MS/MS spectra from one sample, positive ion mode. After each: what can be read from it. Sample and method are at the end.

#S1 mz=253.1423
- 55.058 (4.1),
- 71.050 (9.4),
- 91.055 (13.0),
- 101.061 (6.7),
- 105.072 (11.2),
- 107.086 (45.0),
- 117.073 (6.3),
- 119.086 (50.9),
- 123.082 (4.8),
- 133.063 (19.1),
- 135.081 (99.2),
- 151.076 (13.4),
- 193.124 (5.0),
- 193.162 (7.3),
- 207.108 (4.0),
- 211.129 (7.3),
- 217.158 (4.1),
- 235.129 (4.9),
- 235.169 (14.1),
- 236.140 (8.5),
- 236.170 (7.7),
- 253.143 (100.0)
Likely formula C14H20O4 ([M+H]+, ion C14H21O4+). Likely class: Benzene and substituted derivatives. tR 0.5 min.
Assigned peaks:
  71.050 C4H7O+
  91.055 C7H7+
  101.061 C5H9O2+
  107.086 C8H11+
  119.086 C9H11+
  135.081 C9H11O+
  151.076 C9H11O2+
  193.124 C12H17O2+
  253.143 C14H21O4+ (precursor)
Chance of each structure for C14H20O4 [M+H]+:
  Cc1ccc(C2OCC(CO)(CO)CO2)cc1C, p=0.40
  not listed, p=0.60

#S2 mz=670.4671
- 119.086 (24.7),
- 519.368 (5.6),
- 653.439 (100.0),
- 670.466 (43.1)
Best ion formula, uncertain: C40H64NO7+. tR 5.4 min.
Assigned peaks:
  119.086 C9H11+
  519.368 C31H51O6+
  653.439 C40H61O7+
  670.466 C40H64NO7+ (precursor)

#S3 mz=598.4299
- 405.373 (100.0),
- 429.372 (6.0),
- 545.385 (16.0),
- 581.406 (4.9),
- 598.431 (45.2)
Likely formula C33H56O8 ([M+NH4]+, ion C33H60NO8+). tR 3.9 min.
Assigned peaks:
  405.373 C27H49O2+
  429.372 C29H49O2+
  545.385 C33H53O6+
  581.406 C33H57O8+
  598.431 C33H60NO8+ (precursor)
Chance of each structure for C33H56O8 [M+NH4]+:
  CCCCCCCCCCCCCCCCCCCCCc1cc(O)cc(OC2OC(C(=O)O)C(O)C(O)C2O)c1 (in silico), p=0.21
  not listed, p=0.79

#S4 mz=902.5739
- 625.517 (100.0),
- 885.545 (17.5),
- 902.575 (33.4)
[M+NH4]+ of PI 38:5, C47H81O13P (rule-based lipid annotation). Sum composition; the individual chains are not resolved. tR 5.4 min.

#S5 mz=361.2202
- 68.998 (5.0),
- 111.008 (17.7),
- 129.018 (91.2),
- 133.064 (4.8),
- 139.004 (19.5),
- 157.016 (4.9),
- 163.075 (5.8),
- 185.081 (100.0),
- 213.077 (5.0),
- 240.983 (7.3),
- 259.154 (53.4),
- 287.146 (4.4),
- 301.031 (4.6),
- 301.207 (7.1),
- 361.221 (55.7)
The ion is C18H33O7+. Likely class: Carboxylic acids and derivatives. tR 1.4 min.
Assigned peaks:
  111.008 C5H3O3+
  129.018 C5H5O4+
  133.064 C9H9O+
  163.075 C10H11O2+
  185.081 C9H13O4+
  259.154 C13H23O5+
  361.221 C18H33O7+ (precursor)

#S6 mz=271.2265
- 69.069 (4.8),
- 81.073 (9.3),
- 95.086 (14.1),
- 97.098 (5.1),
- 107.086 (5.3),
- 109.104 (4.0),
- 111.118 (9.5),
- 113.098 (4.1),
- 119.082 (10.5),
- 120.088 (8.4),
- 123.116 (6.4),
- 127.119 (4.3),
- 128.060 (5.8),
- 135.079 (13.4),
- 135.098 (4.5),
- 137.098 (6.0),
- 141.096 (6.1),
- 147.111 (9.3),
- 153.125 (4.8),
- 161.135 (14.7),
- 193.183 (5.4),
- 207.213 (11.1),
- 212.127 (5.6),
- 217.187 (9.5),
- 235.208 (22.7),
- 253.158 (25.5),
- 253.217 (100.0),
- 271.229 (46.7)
The ion is C16H31O3+. tR 0.7 min.
Assigned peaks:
  95.086 C7H11+
  107.086 C8H11+
  253.217 C16H29O2+
  271.229 C16H31O3+ (precursor)

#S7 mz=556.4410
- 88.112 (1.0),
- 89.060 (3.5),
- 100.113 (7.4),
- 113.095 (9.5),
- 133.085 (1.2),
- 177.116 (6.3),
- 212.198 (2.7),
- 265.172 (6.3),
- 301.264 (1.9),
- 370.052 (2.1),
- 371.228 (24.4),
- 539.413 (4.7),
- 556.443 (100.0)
The ion is C28H62NO9+. Likely class: Organooxygen compounds. tR 5.0 min.
Assigned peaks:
  89.060 C4H9O2+
  113.095 C7H13O+
  177.116 C11H15NO+•
  371.228 C16H35O9+
  556.443 C28H62NO9+ (precursor)

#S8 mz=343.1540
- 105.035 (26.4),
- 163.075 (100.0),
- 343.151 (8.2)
The ion is C20H23O5+. Another ion of the same compound would help confirm this. tR 0.9 min.
Assigned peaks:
  163.075 C10H11O2+
  343.151 C20H23O5+ (precursor)

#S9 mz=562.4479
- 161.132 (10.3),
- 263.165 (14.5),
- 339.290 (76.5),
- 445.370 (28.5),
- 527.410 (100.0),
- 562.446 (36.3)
Best ion formula, uncertain: C34H60NO5+. tR 5.9 min.
Assigned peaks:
  161.132 C12H17+
  263.165 C16H23O3+
  339.290 C21H39O3+
  445.370 C29H49O3+
  527.410 C34H55O4+
  562.446 C34H60NO5+ (precursor)

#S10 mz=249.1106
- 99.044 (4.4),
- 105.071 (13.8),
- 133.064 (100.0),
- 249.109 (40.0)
The ion is C14H17O4+. tR 1.2 min.
Assigned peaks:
  99.044 C5H7O2+
  105.071 C8H9+
  133.064 C9H9O+

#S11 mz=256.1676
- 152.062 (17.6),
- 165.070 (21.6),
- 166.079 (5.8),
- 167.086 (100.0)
The ion is C17H22NO+. Likely class: Benzene and substituted derivatives. tR 0.6 min.
Assigned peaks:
  152.062 C12H8+•
  167.086 C13H11+

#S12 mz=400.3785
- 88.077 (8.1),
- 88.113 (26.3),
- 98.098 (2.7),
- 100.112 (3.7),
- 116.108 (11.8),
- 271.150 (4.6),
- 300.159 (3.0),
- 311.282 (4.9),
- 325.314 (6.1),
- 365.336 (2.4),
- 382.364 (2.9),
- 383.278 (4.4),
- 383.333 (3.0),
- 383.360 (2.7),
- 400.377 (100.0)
Likely formula C24H49NO3 ([M+H]+, ion C24H50NO3+). Likely class: Fatty Acyls. tR 4.3 min.
Assigned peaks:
  88.113 C5H14N+
  100.112 C6H14N+
  116.108 C6H14NO+
  400.377 C24H50NO3+ (precursor)
Chance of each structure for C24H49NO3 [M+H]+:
  N,N-bis(3-hydroxypropyl)octadecanamide, CCCCCCCCCCCCCCCCCC(=O)N(CCCO)CCCO, p=0.10
  N,N-bis(2-hydroxypropyl)octadecanamide, CCCCCCCCCCCCCCCCCC(=O)N(CC(C)O)CC(C)O, p=0.04
  not listed, p=0.86

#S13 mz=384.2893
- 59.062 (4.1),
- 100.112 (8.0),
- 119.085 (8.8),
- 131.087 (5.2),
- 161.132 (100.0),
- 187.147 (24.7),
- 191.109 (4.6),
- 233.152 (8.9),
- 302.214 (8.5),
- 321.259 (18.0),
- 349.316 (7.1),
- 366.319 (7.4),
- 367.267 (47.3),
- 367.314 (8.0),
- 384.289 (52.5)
The ion is C25H38NO2+. tR 2.2 min.
Assigned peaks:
  100.112 C6H14N+
  131.087 C10H11+
  161.132 C12H17+
  321.259 C24H33+
  384.289 C25H38NO2+ (precursor)

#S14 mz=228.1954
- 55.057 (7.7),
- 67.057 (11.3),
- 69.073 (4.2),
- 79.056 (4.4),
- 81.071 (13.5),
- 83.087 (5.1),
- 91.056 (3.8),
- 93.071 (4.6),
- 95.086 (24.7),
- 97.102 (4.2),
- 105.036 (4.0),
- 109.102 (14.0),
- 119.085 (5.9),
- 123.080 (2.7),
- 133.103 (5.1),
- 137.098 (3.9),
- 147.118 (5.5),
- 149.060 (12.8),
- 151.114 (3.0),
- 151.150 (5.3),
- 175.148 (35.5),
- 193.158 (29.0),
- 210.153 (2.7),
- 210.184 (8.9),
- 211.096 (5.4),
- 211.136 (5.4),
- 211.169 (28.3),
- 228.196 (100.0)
The ion is C13H26NO2+. Likely class: Fatty Acyls. tR 0.5 min.
Assigned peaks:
  95.086 C7H11+
  97.102 C7H13+
  109.102 C8H13+
  147.118 C11H15+
  175.148 C13H19+
  193.158 C13H21O+
  211.169 C13H23O2+
  228.196 C13H26NO2+ (precursor)

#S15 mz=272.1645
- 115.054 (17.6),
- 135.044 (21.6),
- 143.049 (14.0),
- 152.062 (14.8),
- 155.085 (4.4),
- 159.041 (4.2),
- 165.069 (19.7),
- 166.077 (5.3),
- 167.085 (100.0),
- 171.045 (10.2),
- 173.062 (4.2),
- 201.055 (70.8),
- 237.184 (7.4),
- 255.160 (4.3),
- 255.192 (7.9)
The ion is C17H22NO2+. Likely class: Benzene and substituted derivatives. tR 0.5 min.
Assigned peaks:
  115.054 C9H7+
  135.044 C8H7O2+
  143.049 C10H7O+
  152.062 C12H8+•
  155.085 C12H11+
  167.085 C13H11+
  171.045 C11H7O2+

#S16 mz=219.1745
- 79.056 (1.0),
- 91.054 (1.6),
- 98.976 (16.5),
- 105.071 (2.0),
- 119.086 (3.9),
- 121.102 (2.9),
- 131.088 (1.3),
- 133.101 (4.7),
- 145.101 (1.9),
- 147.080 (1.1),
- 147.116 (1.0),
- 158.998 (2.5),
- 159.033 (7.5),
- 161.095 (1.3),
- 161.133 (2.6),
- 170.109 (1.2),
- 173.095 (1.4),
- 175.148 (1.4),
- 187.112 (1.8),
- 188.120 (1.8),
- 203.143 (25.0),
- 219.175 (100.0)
The ion is C15H23O+. tR 5.7 min.
Assigned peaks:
  91.054 C7H7+
  105.071 C8H9+
  119.086 C9H11+
  121.102 C9H13+
  133.101 C10H13+
  145.101 C11H13+
  147.116 C11H15+
  161.133 C12H17+
  175.148 C13H19+
  203.143 C14H19O+
  219.175 C15H23O+ (precursor)
Chance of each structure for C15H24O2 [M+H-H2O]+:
  3,5-Di-tert-butyl-4-hydroxybenzyl alcohol, CC(C)(C)c1cc(CO)cc(C(C)(C)C)c1O, p=0.30
  not listed, p=0.70

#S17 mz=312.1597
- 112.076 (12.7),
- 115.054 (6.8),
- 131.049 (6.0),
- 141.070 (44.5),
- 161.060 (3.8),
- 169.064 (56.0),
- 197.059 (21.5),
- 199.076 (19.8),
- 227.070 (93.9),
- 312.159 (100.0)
The ion is C19H22NO3+. Likely class: Benzodioxoles. tR 0.7 min.
Assigned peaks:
  112.076 C6H10NO+
  115.054 C9H7+
  131.049 C9H7O+
  141.070 C11H9+
  161.060 C10H9O2+
  169.064 C12H9O+
  197.059 C13H9O2+
  199.076 C13H11O2+
  227.070 C14H11O3+
  312.159 C19H22NO3+ (precursor)

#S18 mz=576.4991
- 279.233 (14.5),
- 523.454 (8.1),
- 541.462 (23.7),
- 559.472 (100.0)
Unknown. tR 4.3 min.

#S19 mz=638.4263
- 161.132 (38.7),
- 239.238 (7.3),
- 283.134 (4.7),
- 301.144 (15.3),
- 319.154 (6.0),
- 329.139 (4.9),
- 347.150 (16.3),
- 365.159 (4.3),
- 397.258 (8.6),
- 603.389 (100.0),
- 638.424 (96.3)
Likely formula C35H56O9 ([M+NH4]+, ion C35H60NO9+). tR 3.6 min.
Assigned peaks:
  161.132 C12H17+
  239.238 C16H31O+
  283.134 C18H19O3+
  301.144 C18H21O4+
  319.154 C18H23O5+
  329.139 C19H21O5+
  347.150 C19H23O6+
  365.159 C19H25O7+
  397.258 C22H37O6+
  603.389 C35H55O8+
  638.424 C35H60NO9+ (precursor)

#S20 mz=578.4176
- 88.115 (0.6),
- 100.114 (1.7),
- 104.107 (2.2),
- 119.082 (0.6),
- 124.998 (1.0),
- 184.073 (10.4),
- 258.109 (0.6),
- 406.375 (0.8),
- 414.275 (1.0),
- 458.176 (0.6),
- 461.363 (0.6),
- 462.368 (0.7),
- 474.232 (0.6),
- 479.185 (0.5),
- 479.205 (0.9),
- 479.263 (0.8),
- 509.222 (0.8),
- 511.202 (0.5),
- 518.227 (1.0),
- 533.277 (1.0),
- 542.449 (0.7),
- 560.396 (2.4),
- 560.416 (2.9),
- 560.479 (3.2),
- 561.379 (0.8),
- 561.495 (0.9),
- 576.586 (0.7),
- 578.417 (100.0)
Fragments are those of a lysophosphatidylcholine. Mass fits LPC 22:1, C30H60NO7P, as [M+H]+. tR 3.4 min.
Assigned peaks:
  104.107 C5H14NO+
  184.073 C5H15NO4P+
  258.109 C8H21NO6P+
  461.363 C29H49O4+
  578.417 C30H61NO7P+ (precursor)

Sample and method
Species: Homo sapiens
This injection: material: plasma; method: reversed-phase LC-MS, positive mode, QTOF; treatment: peak exercise; clinical group: scleroderma with PAH
Title: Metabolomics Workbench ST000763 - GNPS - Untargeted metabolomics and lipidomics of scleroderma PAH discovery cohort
